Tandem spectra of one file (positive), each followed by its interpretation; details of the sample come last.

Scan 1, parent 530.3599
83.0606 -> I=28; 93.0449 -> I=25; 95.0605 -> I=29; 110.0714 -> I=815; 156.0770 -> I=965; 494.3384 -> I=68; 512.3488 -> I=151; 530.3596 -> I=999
Level 2: His-CDCA | C30H47N3O5 | [M+H]+ | CC(CCC(=O)NC(Cc1c[nH]cn1)C(=O)O)C1CCC2C3C(O)CC4CC(O)CCC4(C)C3CCC12C Ambiguous: His-HDCA (CC(CCC(=O)NC(Cc1c[nH]cn1)C(=O)O)C1CCC2C3CC(O)C4CC(O)CCC4(C)C3CCC12C) fits too. Observed at 3.0 min.
Annotated peaks: 83.0606 = C4H7N2+; 93.0449 = C5H5N2+; 95.0605 = C5H7N2+; 110.0714 = C5H8N3+; 156.0770 = C6H10N3O2+; 494.3384 = C30H44N3O3+; 512.3488 = C30H46N3O4+; 530.3596 = precursor

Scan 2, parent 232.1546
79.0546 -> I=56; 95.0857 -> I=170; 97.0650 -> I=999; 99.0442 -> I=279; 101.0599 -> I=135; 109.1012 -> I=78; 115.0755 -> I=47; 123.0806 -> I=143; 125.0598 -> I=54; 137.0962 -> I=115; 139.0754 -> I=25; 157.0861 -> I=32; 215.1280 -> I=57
The ion is C11H22NO4+. Confidence 1.00. Observed at 3.0 min.
Annotated peaks: 79.0546 = C6H7+; 95.0857 = C7H11+; 97.0650 = C6H9O+; 99.0442 = C5H7O2+; 101.0599 = C5H9O2+; 109.1012 = C8H13+; 115.0755 = C6H11O2+; 123.0806 = C8H11O+; 125.0598 = C7H9O2+; 137.0962 = C9H13O+; 215.1280 = C11H19O4+

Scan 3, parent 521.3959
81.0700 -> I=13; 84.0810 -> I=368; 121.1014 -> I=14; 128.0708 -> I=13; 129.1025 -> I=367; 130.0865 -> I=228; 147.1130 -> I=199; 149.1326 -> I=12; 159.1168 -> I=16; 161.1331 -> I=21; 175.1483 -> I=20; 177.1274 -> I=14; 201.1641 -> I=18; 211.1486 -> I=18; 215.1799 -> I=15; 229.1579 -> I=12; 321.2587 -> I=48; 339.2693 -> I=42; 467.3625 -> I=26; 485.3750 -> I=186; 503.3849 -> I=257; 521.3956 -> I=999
Likely formula C30H52N2O5 ([M+H]+, ion C30H53N2O5+). Class: Steroids and steroid derivatives. Confidence 0.98. Observed at 3.0 min.
Annotated peaks: 84.0810 = C5H10N+; 129.1025 = C6H13N2O+; 130.0865 = C6H12NO2+; 147.1130 = C6H15N2O2+; 159.1168 = C12H15+; 161.1331 = C12H17+; 175.1483 = C13H19+; 201.1641 = C15H21+; 211.1486 = C16H19+; 215.1799 = C16H23+; 467.3625 = C30H47N2O2+; 485.3750 = C30H49N2O3+; 503.3849 = C30H51N2O4+; 521.3956 = precursor

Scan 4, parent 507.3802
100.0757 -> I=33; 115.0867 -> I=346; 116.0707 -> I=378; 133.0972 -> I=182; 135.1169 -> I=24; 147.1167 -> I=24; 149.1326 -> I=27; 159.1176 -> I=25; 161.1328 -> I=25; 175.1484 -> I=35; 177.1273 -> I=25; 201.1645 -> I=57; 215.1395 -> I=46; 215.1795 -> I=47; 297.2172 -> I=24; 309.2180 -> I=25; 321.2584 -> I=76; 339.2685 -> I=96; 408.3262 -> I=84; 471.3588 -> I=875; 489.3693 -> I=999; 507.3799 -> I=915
Likely formula C29H50N2O5 ([M+H]+, ion C29H51N2O5+). Class: Steroids and steroid derivatives. Confidence 0.98. Observed at 3.0 min.
Annotated peaks: 115.0867 = C5H11N2O+; 116.0707 = C5H10NO2+; 133.0972 = C5H13N2O2+; 201.1645 = C15H21+; 215.1395 = C10H19N2O3+; 215.1795 = C16H23+; 408.3262 = C28H42NO+; 471.3588 = C29H47N2O3+; 489.3693 = C29H49N2O4+; 507.3799 = precursor

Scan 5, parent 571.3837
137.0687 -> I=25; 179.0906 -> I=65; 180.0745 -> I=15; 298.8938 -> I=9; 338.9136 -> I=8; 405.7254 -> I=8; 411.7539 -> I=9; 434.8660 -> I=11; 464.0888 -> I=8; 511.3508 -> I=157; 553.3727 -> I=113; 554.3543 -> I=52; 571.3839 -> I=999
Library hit: Arg-UDCA; C30H52N4O5; [M+Na]+; C(CC(C)C1CCC2C3C(O)CC4CC(O)CCC4(C)C3CCC12C)C(=O)NC(CCCN=C(N)N)C(=O)O. Observed at 3.1 min.
Annotated peaks: 137.0687 = C5H10N2NaO+; 179.0906 = C6H12N4NaO+; 180.0745 = C6H11N3NaO2+; 511.3508 = C29H48N2NaO4+; 553.3727 = C30H50N4NaO4+; 571.3839 = precursor

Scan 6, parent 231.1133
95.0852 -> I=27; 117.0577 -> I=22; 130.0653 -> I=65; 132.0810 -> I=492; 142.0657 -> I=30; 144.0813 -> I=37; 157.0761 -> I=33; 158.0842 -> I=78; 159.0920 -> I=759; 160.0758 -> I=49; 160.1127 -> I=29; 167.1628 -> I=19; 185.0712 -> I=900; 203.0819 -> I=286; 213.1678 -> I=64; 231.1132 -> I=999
The ion is C13H15N2O2+. Confidence 0.99. Observed at 3.2 min.
Annotated peaks: 130.0653 = C9H8N+; 132.0810 = C9H10N+; 144.0813 = C10H10N+; 159.0920 = C10H11N2+; 160.0758 = C10H10NO+; 185.0712 = C11H9N2O+; 203.0819 = C11H11N2O2+; 231.1132 = precursor

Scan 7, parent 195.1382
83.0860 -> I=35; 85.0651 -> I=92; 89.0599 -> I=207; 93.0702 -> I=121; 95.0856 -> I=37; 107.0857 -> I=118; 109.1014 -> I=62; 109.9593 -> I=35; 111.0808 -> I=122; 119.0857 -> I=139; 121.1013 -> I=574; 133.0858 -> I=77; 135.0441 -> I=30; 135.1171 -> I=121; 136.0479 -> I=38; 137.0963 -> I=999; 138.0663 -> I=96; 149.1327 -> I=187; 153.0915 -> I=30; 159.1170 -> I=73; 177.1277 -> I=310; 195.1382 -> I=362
The ion is C12H19O2+. Confidence 1.00. Observed at 3.4 min.
Annotated peaks: 85.0651 = C5H9O+; 93.0702 = C7H9+; 107.0857 = C8H11+; 109.1014 = C8H13+; 111.0808 = C7H11O+; 119.0857 = C9H11+; 121.1013 = C9H13+; 135.1171 = C10H15+; 137.0963 = C9H13O+; 149.1327 = C11H17+; 159.1170 = C12H15+; 177.1277 = C12H17O+; 195.1382 = precursor

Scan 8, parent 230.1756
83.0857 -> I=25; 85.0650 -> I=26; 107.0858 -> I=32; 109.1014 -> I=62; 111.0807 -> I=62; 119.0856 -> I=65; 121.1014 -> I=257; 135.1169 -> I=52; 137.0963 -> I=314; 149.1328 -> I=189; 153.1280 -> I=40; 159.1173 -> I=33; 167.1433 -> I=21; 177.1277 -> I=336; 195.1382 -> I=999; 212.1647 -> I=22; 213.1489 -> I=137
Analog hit: 2-((1S)-1-Hydroxypentyl)-4-methoxy-2,3-dihydropyran-6-one | CCCCC(O)C1CC(OC)=CC(=O)O1 | [M+NH4]+ | delta -1.9793 | +CH2 -O. So [M+NH4]+ of C12H20O3. The scaffold is a hypothesis. Observed at 3.4 min.
Annotated peaks: 83.0857 = C6H11+; 85.0650 = C5H9O+; 107.0858 = C8H11+; 109.1014 = C8H13+; 111.0807 = C7H11O+; 119.0856 = C9H11+; 121.1014 = C9H13+; 135.1169 = C10H15+; 137.0963 = C9H13O+; 149.1328 = C11H17+; 153.1280 = C10H17O+; 167.1433 = C11H19O+; 177.1277 = C12H17O+; 195.1382 = C12H19O2+; 213.1489 = C12H21O3+

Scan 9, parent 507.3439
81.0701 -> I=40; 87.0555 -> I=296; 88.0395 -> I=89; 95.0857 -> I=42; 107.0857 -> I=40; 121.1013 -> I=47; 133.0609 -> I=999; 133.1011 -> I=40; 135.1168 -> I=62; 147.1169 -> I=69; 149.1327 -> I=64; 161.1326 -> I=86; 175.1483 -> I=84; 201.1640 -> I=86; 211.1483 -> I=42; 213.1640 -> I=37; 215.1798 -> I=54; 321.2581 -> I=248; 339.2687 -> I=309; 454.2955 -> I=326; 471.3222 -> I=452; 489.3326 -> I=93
Level 2: Asn-UDCA | C28H46N2O6 | [M+H]+ | C(C)(CCC(=O)NC(CC(N)=O)C(=O)O)C1CCC2C3C(O)CC4CC(O)CCC4(C)C3CCC12C The spectrum does not separate it from Asn-HDCA (CC(CCC(=O)NC(CC(N)=O)C(=O)O)C1CCC2C3CC(O)C4CC(O)CCC4(C)C3CCC12C). Observed at 3.4 min.
Annotated peaks: 81.0701 = C6H9+; 87.0555 = C3H7N2O+; 88.0395 = C3H6NO2+; 95.0857 = C7H11+; 107.0857 = C8H11+; 121.1013 = C9H13+; 133.0609 = C4H9N2O3+; 133.1011 = C10H13+; 135.1168 = C10H15+; 147.1169 = C11H15+; 149.1327 = C11H17+; 161.1326 = C12H17+; 175.1483 = C13H19+; 201.1640 = C15H21+; 211.1483 = C16H19+; 213.1640 = C16H21+; 215.1798 = C16H23+; 339.2687 = C24H35O+; 454.2955 = C28H40NO4+; 471.3222 = C28H43N2O4+; 489.3326 = C28H45N2O5+

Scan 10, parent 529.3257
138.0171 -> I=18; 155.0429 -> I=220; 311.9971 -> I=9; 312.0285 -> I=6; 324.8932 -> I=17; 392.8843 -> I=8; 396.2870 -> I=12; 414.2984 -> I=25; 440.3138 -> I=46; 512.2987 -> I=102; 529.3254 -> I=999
Asn-UDCA, C28H46N2O6, [M+Na]+, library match (level 2). SMILES CC(CCC(=O)NC(CC(N)=O)C(=O)O)C1CCC2C3C(O)CC4CC(O)CCC4(C)C3CCC12C Ambiguous: Asn-HDCA (CC(CCC(=O)NC(CC(N)=O)C(=O)O)C1CCC2C3CC(O)C4CC(O)CCC4(C)C3CCC12C) fits too. Observed at 3.5 min.
Annotated peaks: 138.0171 = C4H5NNaO3+; 155.0429 = C4H8N2NaO3+; 396.2870 = C24H39NNaO2+; 414.2984 = C24H41NNaO3+; 440.3138 = C26H43NNaO3+; 512.2987 = C28H43NNaO6+; 529.3254 = precursor

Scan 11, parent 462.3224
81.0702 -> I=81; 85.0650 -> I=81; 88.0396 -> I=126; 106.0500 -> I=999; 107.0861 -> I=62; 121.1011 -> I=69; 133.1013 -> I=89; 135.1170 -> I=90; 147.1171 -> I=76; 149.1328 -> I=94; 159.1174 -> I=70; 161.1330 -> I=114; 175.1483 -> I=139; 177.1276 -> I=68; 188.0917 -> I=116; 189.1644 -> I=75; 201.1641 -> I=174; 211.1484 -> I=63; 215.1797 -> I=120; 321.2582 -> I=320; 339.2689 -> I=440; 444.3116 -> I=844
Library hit: Ser-CDCA; C27H45NO6; [M+H-H2O]+; CC(CCC(=O)NC(CO)C(=O)O)C1CCC2C3C(O)CC4CC(O)CCC4(C)C3CCC12C. Alternative with the same formula: Ser-HDCA (CC(CCC(=O)NC(CO)C(=O)O)C1CCC2C3CC(O)C4CC(O)CCC4(C)C3CCC12C). Observed at 3.6 min.
Annotated peaks: 81.0702 = C6H9+; 85.0650 = C5H9O+; 88.0396 = C3H6NO2+; 106.0500 = C3H8NO3+; 107.0861 = C8H11+; 121.1011 = C9H13+; 133.1013 = C10H13+; 135.1170 = C10H15+; 147.1171 = C11H15+; 149.1328 = C11H17+; 159.1174 = C12H15+; 161.1330 = C12H17+; 175.1483 = C13H19+; 177.1276 = C12H17O+; 188.0917 = C8H14NO4+; 189.1644 = C14H21+; 201.1641 = C15H21+; 211.1484 = C16H19+; 215.1797 = C16H23+; 321.2582 = C24H33+; 339.2689 = C24H35O+; 444.3116 = C27H42NO4+

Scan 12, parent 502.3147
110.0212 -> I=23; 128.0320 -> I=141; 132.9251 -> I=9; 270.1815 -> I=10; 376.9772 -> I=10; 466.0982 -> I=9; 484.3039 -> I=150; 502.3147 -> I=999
Likely formula C27H45NO6 ([M+Na]+, ion C27H45NNaO6+). Confidence 0.97. Observed at 3.6 min.
Annotated peaks: 110.0212 = C3H5NNaO2+; 128.0320 = C3H7NNaO3+; 484.3039 = C27H43NNaO5+; 502.3147 = precursor

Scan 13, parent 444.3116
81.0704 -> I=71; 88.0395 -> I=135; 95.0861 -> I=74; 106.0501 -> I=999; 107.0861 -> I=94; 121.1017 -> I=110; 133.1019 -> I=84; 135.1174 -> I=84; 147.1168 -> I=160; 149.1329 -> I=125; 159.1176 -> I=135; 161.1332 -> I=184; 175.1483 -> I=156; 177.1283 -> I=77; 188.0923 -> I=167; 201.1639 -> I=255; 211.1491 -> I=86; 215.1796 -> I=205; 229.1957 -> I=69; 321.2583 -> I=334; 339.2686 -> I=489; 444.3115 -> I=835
The ion is C27H42NO4+. Confidence 1.00. Observed at 3.6 min.
Annotated peaks: 81.0704 = C6H9+; 88.0395 = C3H6NO2+; 95.0861 = C7H11+; 106.0501 = C3H8NO3+; 107.0861 = C8H11+; 121.1017 = C9H13+; 133.1019 = C10H13+; 135.1174 = C10H15+; 147.1168 = C11H15+; 149.1329 = C11H17+; 159.1176 = C12H15+; 161.1332 = C12H17+; 175.1483 = C13H19+; 177.1283 = C12H17O+; 188.0923 = C8H14NO4+; 201.1639 = C15H21+; 211.1491 = C16H19+; 215.1796 = C16H23+; 229.1957 = C17H25+; 321.2583 = C24H33+; 339.2686 = C24H35O+; 444.3115 = precursor

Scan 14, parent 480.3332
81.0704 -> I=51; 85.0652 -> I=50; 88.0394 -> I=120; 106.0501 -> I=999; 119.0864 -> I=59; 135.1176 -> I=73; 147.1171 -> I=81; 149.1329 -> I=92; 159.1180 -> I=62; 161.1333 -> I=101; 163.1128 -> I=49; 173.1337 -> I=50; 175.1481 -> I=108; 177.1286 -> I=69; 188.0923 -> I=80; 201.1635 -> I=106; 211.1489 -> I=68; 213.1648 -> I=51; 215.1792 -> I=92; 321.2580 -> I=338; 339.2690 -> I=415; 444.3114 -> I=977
Likely formula C27H45NO6 ([M+H]+, ion C27H46NO6+). Confidence 0.98. Observed at 3.7 min.
Annotated peaks: 81.0704 = C6H9+; 85.0652 = C5H9O+; 88.0394 = C3H6NO2+; 106.0501 = C3H8NO3+; 119.0864 = C9H11+; 135.1176 = C10H15+; 147.1171 = C11H15+; 149.1329 = C11H17+; 159.1180 = C12H15+; 161.1333 = C12H17+; 163.1128 = C11H15O+; 173.1337 = C13H17+; 175.1481 = C13H19+; 177.1286 = C12H17O+; 188.0923 = C8H14NO4+; 201.1635 = C15H21+; 211.1489 = C16H19+; 213.1648 = C16H21+; 215.1792 = C16H23+; 321.2580 = C24H33+; 339.2690 = C24H35O+; 444.3114 = C27H42NO4+

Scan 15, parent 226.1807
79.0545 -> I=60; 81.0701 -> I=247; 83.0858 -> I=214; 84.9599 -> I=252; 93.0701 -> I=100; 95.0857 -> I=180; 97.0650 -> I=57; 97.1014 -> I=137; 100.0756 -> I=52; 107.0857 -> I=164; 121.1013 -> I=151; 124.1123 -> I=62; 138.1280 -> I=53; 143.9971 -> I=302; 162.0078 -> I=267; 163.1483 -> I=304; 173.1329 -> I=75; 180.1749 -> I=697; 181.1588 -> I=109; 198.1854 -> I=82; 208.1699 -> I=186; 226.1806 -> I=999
The ion is C13H24NO2+. Confidence 1.00. Observed at 3.7 min.
Annotated peaks: 79.0545 = C6H7+; 81.0701 = C6H9+; 83.0858 = C6H11+; 93.0701 = C7H9+; 95.0857 = C7H11+; 97.0650 = C6H9O+; 97.1014 = C7H13+; 100.0756 = C5H10NO+; 107.0857 = C8H11+; 121.1013 = C9H13+; 124.1123 = C8H14N+; 138.1280 = C9H16N+; 163.1483 = C12H19+; 173.1329 = C13H17+; 180.1749 = C12H22N+; 181.1588 = C12H21O+; 198.1854 = C12H24NO+; 208.1699 = C13H22NO+; 226.1806 = precursor
Chance of each structure: 13-amino-13-oxotridecanoic acid, NC(=O)CCCCCCCCCCCC(=O)O as [M+H-H2O]+ (in silico): 7%; 12-cyanododecanoic acid, N#CCCCCCCCCCCCC(=O)O as [M+H]+: 4%; none of these: 89%

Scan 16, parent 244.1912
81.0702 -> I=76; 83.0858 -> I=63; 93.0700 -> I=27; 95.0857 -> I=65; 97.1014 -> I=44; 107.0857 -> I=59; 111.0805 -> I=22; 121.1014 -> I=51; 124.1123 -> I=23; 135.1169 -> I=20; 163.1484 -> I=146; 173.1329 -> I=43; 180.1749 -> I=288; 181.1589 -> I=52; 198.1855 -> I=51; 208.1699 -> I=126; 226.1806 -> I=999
Likely formula C13H25NO3 ([M+H]+, ion C13H26NO3+). Confidence 0.99. Observed at 3.7 min.
Annotated peaks: 81.0702 = C6H9+; 83.0858 = C6H11+; 95.0857 = C7H11+; 97.1014 = C7H13+; 107.0857 = C8H11+; 121.1014 = C9H13+; 163.1484 = C12H19+; 173.1329 = C13H17+; 180.1749 = C12H22N+; 181.1589 = C12H21O+; 198.1855 = C12H24NO+; 208.1699 = C13H22NO+; 226.1806 = C13H24NO2+
Chance of each structure for C13H25NO3 [M+H]+: 13-amino-13-oxotridecanoic acid, NC(=O)CCCCCCCCCCCC(=O)O (in silico): 21%; none of these: 79%

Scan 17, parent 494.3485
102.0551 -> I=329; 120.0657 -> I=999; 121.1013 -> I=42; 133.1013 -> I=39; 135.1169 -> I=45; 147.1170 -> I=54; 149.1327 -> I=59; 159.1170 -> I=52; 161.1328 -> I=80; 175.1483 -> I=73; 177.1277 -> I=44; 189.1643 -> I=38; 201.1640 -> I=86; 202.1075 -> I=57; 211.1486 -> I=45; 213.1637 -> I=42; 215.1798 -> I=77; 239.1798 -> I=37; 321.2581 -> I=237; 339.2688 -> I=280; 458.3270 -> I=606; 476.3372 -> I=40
Thr-DCA, CC(O)C(NC(=O)CCC(C)C1CCC2C3CCC4CC(O)CCC4(C)C3CC(O)C12C)C(=O)O or a close isomer (C28H47NO6, [M+H]+). Confidence 0.95. Observed at 3.7 min.
Annotated peaks: 102.0551 = C4H8NO2+; 120.0657 = C4H10NO3+; 121.1013 = C9H13+; 135.1169 = C10H15+; 147.1170 = C11H15+; 149.1327 = C11H17+; 159.1170 = C12H15+; 161.1328 = C12H17+; 175.1483 = C13H19+; 177.1277 = C12H17O+; 201.1640 = C15H21+; 202.1075 = C9H16NO4+; 211.1486 = C16H19+; 213.1637 = C16H21+; 215.1798 = C16H23+; 458.3270 = C28H44NO4+
Chance of each structure for C28H47NO6 [M+H]+: Thr-DCA, CC(O)C(NC(=O)CCC(C)C1CCC2C3CCC4CC(O)CCC4(C)C3CC(O)C12C)C(=O)O: 10%; CC(CCC(=O)NC(CCO)C(=O)O)C1CCC2C3CCC4CC(O)CCC4(C)C3CC(O)C12C (in silico): 3%; none of these: 87%

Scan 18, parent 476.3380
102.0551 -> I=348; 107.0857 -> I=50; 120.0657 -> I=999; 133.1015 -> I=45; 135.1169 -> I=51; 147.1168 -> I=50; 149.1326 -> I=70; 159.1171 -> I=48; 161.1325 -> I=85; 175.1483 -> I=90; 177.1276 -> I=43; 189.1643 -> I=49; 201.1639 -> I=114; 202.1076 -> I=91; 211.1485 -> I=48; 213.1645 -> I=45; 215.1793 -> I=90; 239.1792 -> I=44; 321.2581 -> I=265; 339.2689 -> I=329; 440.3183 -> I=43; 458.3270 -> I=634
The ion is C28H46NO5+. Confidence 1.00. Observed at 3.8 min.
Annotated peaks: 102.0551 = C4H8NO2+; 107.0857 = C8H11+; 120.0657 = C4H10NO3+; 133.1015 = C10H13+; 135.1169 = C10H15+; 147.1168 = C11H15+; 149.1326 = C11H17+; 159.1171 = C12H15+; 161.1325 = C12H17+; 175.1483 = C13H19+; 177.1276 = C12H17O+; 189.1643 = C14H21+; 201.1639 = C15H21+; 202.1076 = C9H16NO4+; 211.1485 = C16H19+; 213.1645 = C16H21+; 215.1793 = C16H23+; 239.1792 = C18H23+; 339.2689 = C24H35O+; 458.3270 = C28H44NO4+

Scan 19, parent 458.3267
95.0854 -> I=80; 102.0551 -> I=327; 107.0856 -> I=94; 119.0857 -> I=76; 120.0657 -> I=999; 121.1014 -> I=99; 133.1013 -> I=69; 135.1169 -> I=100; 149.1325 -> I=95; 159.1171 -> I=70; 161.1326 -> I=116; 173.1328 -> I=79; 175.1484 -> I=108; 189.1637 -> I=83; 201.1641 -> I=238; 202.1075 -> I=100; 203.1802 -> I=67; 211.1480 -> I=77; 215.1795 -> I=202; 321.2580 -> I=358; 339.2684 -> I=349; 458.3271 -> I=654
The ion is C28H44NO4+. Confidence 1.00. Observed at 3.8 min.
Annotated peaks: 95.0854 = C7H11+; 102.0551 = C4H8NO2+; 107.0856 = C8H11+; 119.0857 = C9H11+; 120.0657 = C4H10NO3+; 121.1014 = C9H13+; 133.1013 = C10H13+; 135.1169 = C10H15+; 149.1325 = C11H17+; 159.1171 = C12H15+; 161.1326 = C12H17+; 173.1328 = C13H17+; 175.1484 = C13H19+; 189.1637 = C14H21+; 201.1641 = C15H21+; 202.1075 = C9H16NO4+; 203.1802 = C15H23+; 211.1480 = C16H19+; 215.1795 = C16H23+; 321.2580 = C24H33+; 339.2684 = C24H35O+; 458.3271 = precursor

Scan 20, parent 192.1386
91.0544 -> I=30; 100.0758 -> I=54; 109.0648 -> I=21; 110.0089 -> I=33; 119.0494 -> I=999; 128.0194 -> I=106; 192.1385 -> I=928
The ion is C12H18NO+. Confidence 1.00. Observed at 3.9 min.
Annotated peaks: 100.0758 = C5H10NO+; 119.0494 = C8H7O+; 192.1385 = precursor

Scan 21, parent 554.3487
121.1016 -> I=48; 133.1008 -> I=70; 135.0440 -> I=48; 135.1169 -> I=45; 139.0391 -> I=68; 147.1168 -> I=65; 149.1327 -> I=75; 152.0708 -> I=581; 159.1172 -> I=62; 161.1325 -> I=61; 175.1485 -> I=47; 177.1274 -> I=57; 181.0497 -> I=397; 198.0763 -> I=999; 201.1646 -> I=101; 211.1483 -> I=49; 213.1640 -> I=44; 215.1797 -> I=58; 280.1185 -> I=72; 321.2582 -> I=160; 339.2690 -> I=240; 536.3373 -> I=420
The ion is C33H48NO6+. Confidence 1.00. Observed at 4.0 min.
Annotated peaks: 121.1016 = C9H13+; 133.1008 = C10H13+; 135.0440 = C8H7O2+; 135.1169 = C10H15+; 139.0391 = C7H7O3+; 147.1168 = C11H15+; 149.1327 = C11H17+; 152.0708 = C8H10NO2+; 159.1172 = C12H15+; 161.1325 = C12H17+; 175.1485 = C13H19+; 177.1274 = C12H17O+; 181.0497 = C9H9O4+; 198.0763 = C9H12NO4+; 201.1646 = C15H21+; 211.1483 = C16H19+; 213.1640 = C16H21+; 215.1797 = C16H23+; 280.1185 = C14H18NO5+; 321.2582 = C24H33+; 339.2690 = C24H35O+; 536.3373 = C33H46NO5+

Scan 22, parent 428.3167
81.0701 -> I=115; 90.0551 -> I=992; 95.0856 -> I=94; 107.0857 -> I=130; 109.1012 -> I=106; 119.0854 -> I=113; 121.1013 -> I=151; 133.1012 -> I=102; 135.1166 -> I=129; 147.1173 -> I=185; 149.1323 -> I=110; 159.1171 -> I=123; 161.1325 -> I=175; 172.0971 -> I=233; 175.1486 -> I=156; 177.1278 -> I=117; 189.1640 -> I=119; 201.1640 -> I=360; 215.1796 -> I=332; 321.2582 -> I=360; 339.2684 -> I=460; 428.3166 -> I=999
The ion is C27H42NO3+. Confidence 1.00. Observed at 4.1 min.
Annotated peaks: 81.0701 = C6H9+; 90.0551 = C3H8NO2+; 95.0856 = C7H11+; 107.0857 = C8H11+; 109.1012 = C8H13+; 119.0854 = C9H11+; 121.1013 = C9H13+; 133.1012 = C10H13+; 135.1166 = C10H15+; 147.1173 = C11H15+; 149.1323 = C11H17+; 159.1171 = C12H15+; 161.1325 = C12H17+; 172.0971 = C8H14NO3+; 175.1486 = C13H19+; 177.1278 = C12H17O+; 189.1640 = C14H21+; 201.1640 = C15H21+; 215.1796 = C16H23+; 321.2582 = C24H33+; 339.2684 = C24H35O+; 428.3166 = precursor

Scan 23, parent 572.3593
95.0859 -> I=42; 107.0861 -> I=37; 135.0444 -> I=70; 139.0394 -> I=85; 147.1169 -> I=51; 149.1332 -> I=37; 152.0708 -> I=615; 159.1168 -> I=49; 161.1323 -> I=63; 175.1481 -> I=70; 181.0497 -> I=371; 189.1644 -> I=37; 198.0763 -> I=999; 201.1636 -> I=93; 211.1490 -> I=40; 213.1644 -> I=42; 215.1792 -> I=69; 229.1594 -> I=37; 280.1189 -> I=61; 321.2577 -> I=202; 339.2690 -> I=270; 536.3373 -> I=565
Level 2: Ldopa-udca | C33H49NO7 | [M+H]+ | CC(CCC(=O)NC(Cc1ccc(O)c(O)c1)C(=O)O)C1CCC2C3C(O)CC4CC(O)CCC4(C)C3CCC12C The spectrum does not separate it from Ldopa-hdca (CC(CCC(=O)NC(Cc1ccc(O)c(O)c1)C(=O)O)C1CCC2C3CC(O)C4CC(O)CCC4(C)C3CCC12C). Observed at 4.1 min.
Annotated peaks: 95.0859 = C7H11+; 107.0861 = C8H11+; 135.0444 = C8H7O2+; 139.0394 = C7H7O3+; 147.1169 = C11H15+; 149.1332 = C11H17+; 152.0708 = C8H10NO2+; 159.1168 = C12H15+; 161.1323 = C12H17+; 175.1481 = C13H19+; 181.0497 = C9H9O4+; 189.1644 = C14H21+; 198.0763 = C9H12NO4+; 201.1636 = C15H21+; 211.1490 = C16H19+; 213.1644 = C16H21+; 215.1792 = C16H23+; 229.1594 = C16H21O+; 280.1189 = C14H18NO5+; 321.2577 = C24H33+; 339.2690 = C24H35O+; 536.3373 = C33H46NO5+

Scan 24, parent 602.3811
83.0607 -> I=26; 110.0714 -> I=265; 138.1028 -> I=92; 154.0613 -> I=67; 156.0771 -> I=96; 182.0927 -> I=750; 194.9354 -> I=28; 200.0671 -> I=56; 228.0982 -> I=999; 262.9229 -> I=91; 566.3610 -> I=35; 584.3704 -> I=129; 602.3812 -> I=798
Tentative composition C33H52N3O7+. Confidence 0.69. Observed at 4.2 min.
Annotated peaks: 110.0714 = C5H8N3+; 138.1028 = C7H12N3+; 154.0613 = C6H8N3O2+; 156.0771 = C6H10N3O2+; 182.0927 = C8H12N3O2+; 200.0671 = C7H10N3O4+; 228.0982 = C9H14N3O4+; 584.3704 = C33H50N3O6+; 602.3812 = precursor

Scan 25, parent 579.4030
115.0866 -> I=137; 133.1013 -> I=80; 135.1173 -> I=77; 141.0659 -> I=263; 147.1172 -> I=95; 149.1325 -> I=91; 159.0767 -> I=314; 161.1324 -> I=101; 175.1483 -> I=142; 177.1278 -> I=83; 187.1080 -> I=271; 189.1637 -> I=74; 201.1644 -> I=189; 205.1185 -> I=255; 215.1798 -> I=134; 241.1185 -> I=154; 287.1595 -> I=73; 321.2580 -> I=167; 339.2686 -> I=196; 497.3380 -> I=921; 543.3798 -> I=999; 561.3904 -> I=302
Ion C32H55N2O7+; neutral C32H54N2O7, RDBE 7; structure open. Observed at 4.2 min.
Annotated peaks: 115.0866 = C5H11N2O+; 133.1013 = C10H13+; 135.1173 = C10H15+; 141.0659 = C6H9N2O2+; 147.1172 = C11H15+; 149.1325 = C11H17+; 159.0767 = C6H11N2O3+; 161.1324 = C12H17+; 175.1483 = C13H19+; 177.1278 = C12H17O+; 187.1080 = C8H15N2O3+; 189.1637 = C14H21+; 201.1644 = C15H21+; 205.1185 = C8H17N2O4+; 215.1798 = C16H23+; 241.1185 = C11H17N2O4+; 339.2686 = C24H35O+; 497.3380 = C30H45N2O4+; 543.3798 = C32H51N2O5+; 561.3904 = C32H53N2O6+

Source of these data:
Acquired on: Q Exactive
Material: synthetic conjugated bile acid mixture (bile acids CA, CDCA, DCA, HDCA, UDCA, aMCA, bMCA, gMCA with amino acids)
Method: Q Exactive, positive mode LC-MS/MS
Run type: standard
Dataset: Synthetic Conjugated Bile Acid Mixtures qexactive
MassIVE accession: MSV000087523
